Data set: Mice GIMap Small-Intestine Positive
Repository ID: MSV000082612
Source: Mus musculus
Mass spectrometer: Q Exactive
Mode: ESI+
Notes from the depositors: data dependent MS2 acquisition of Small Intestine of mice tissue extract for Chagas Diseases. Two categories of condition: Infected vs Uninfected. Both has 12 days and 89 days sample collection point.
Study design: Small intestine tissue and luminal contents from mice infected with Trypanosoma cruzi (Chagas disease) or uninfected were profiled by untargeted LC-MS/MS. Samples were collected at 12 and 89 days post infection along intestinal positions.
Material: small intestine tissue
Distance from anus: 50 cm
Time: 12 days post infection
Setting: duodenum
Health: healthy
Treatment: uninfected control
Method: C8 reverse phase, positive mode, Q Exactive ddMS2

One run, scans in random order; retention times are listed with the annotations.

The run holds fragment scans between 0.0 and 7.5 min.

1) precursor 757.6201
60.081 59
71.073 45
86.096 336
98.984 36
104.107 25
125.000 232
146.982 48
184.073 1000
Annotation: Lipid SM 38:2;O2 (C43H85N2O6P, [M+H]+); chains and positions are not fixed. Confidence 0.98. Eluted at 3.6 min.
Peak formulas, by exact mass: m/z 184.073 C5H15NO4P+; m/z 125.000 C2H6O4P+; m/z 86.096 C5H12N+; m/z 60.081 C3H10N+

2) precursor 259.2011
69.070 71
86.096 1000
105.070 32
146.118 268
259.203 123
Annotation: Ion C13H27N2O3+, likely [M+H]+ of C13H26N2O3; structure open. Likely class: Carboxylic acids and derivatives. Confidence 0.97. Eluted at 2.6 min.
Peak formulas, by exact mass: m/z 259.203 precursor; m/z 146.118 C7H16NO2+; m/z 86.096 C5H12N+; m/z 69.070 C5H9+

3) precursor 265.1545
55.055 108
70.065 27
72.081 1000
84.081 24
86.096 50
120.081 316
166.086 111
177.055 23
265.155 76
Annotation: The ion is C14H21N2O3+. Likely class: Carboxylic acids and derivatives. Confidence 1.00. Eluted at 2.5 min.
Peak formulas, by exact mass: m/z 265.155 precursor; m/z 166.086 C9H12NO2+ (loss of C5H9NO); m/z 120.081 C8H10N+; m/z 86.096 C5H12N+; m/z 72.081 C4H10N+; m/z 55.055 C4H7+

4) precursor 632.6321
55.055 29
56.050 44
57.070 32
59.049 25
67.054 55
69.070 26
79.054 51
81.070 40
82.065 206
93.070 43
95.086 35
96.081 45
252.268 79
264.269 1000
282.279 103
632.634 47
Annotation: Lipid: Cer 18:1;O2/24:0 (C42H83NO3, [M+H-H2O]+). Double-bond positions are not determined. Eluted at 4.3 min.
Peak formulas, by exact mass: m/z 632.634 precursor; m/z 282.279 C18H36NO+; m/z 264.269 C18H34N+; m/z 252.268 C17H34N+; m/z 96.081 C6H10N+; m/z 93.070 C7H9+; m/z 82.065 C5H8N+; m/z 81.070 C6H9+; m/z 79.054 C6H7+; m/z 67.054 C5H7+; m/z 56.050 C3H6N+

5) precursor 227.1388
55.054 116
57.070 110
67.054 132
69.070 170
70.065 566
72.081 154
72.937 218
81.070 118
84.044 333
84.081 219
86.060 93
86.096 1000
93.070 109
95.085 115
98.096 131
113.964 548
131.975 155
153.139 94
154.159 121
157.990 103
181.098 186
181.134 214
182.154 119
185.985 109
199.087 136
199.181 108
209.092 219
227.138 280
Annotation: The ion is C11H19N2O3+. Confidence 0.96. Eluted at 6.2 min.
Peak formulas, by exact mass: m/z 227.138 precursor; m/z 181.134 C10H17N2O+ (loss of CH2O2); m/z 181.098 C9H13N2O2+ (loss of C2H6O); m/z 153.139 C9H17N2+ (loss of C2H2O3); m/z 98.096 C6H12N+; m/z 95.085 C7H11+; m/z 93.070 C7H9+; m/z 86.096 C5H12N+; m/z 86.060 C4H8NO+; m/z 84.081 C5H10N+; m/z 84.044 C4H6NO+; m/z 81.070 C6H9+; m/z 72.081 C4H10N+; m/z 70.065 C4H8N+; m/z 69.070 C5H9+; m/z 67.054 C5H7+; m/z 57.070 C4H9+; m/z 55.054 C4H7+

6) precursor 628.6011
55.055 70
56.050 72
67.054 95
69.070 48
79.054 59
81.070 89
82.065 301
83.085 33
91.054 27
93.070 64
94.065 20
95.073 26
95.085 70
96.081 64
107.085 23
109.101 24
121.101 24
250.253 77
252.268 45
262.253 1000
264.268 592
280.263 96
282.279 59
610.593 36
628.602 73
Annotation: Lipid: Cer 42:3;O2 (C42H79NO3, [M+H-H2O]+). Only the total of carbons and double bonds is known. Eluted at 5.0 min.
Peak formulas, by exact mass: m/z 628.602 precursor; m/z 282.279 C18H36NO+; m/z 280.263 C18H34NO+; m/z 264.268 C18H34N+; m/z 262.253 C18H32N+; m/z 252.268 C17H34N+; m/z 250.253 C17H32N+; m/z 96.081 C6H10N+; m/z 95.085 C7H11+; m/z 93.070 C7H9+; m/z 82.065 C5H8N+; m/z 81.070 C6H9+; m/z 79.054 C6H7+; m/z 69.070 C5H9+; m/z 67.054 C5H7+; m/z 56.050 C3H6N+; m/z 55.055 C4H7+

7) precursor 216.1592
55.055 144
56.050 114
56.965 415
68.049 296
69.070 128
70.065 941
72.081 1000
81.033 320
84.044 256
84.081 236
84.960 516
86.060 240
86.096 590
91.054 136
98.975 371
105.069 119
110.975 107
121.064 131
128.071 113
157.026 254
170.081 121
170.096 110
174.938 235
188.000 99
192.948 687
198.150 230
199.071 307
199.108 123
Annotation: The ion is C11H22NO3+. Confidence 0.99. Eluted at 7.2 min.
Peak formulas, by exact mass: m/z 198.150 C11H20NO2+ (loss of H2O); m/z 128.071 C6H10NO2+ (loss of C5H12O); m/z 121.064 C8H9O+ (loss of C3H13NO2); m/z 105.069 C8H9+; m/z 91.054 C7H7+; m/z 86.096 C5H12N+; m/z 86.060 C4H8NO+; m/z 84.081 C5H10N+; m/z 84.044 C4H6NO+; m/z 81.033 C5H5O+; m/z 72.081 C4H10N+; m/z 70.065 C4H8N+; m/z 69.070 C5H9+; m/z 68.049 C4H6N+; m/z 56.050 C3H6N+; m/z 55.055 C4H7+

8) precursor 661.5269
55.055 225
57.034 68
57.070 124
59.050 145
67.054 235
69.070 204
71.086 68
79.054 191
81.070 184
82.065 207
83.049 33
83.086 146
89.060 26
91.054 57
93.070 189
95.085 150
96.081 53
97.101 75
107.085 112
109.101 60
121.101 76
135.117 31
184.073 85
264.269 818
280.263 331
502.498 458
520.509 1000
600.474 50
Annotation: The ion is C36H74N2O6P+. Likely class: Organic phosphoric acids and derivatives. Confidence 1.00. Eluted at 3.6 min.
Peak formulas, by exact mass: m/z 600.474 C34H67NO5P+ (loss of C2H7NO); m/z 520.509 C34H66NO2+; m/z 502.498 C34H64NO+; m/z 280.263 C18H34NO+; m/z 264.269 C18H34N+; m/z 184.073 C5H15NO4P+; m/z 121.101 C9H13+; m/z 109.101 C8H13+; m/z 107.085 C8H11+; m/z 97.101 C7H13+; m/z 96.081 C6H10N+; m/z 95.085 C7H11+; m/z 93.070 C7H9+; m/z 91.054 C7H7+; m/z 83.086 C6H11+; m/z 82.065 C5H8N+; m/z 81.070 C6H9+; m/z 79.054 C6H7+; m/z 71.086 C5H11+; m/z 69.070 C5H9+; m/z 67.054 C5H7+; m/z 59.050 C3H7O+; m/z 57.070 C4H9+; m/z 57.034 C3H5O+; m/z 55.055 C4H7+

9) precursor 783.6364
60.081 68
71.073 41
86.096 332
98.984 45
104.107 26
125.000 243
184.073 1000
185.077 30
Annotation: Level 3: SM 40:3;O2 | C45H87N2O6P | [M+H]+. Eluted at 3.7 min.
Peak formulas, by exact mass: m/z 184.073 C5H15NO4P+; m/z 125.000 C2H6O4P+; m/z 98.984 H4O4P+; m/z 86.096 C5H12N+; m/z 60.081 C3H10N+

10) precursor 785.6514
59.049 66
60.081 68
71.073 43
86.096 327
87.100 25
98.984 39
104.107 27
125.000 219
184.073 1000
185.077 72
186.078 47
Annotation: sphingomyelin; SM 40:2;O2; C45H89N2O6P; [M+H]+. Only the total of carbons and double bonds is known. Eluted at 4.3 min.
Peak formulas, by exact mass: m/z 184.073 C5H15NO4P+; m/z 125.000 C2H6O4P+; m/z 86.096 C5H12N+; m/z 60.081 C3H10N+; m/z 59.049 C3H7O+
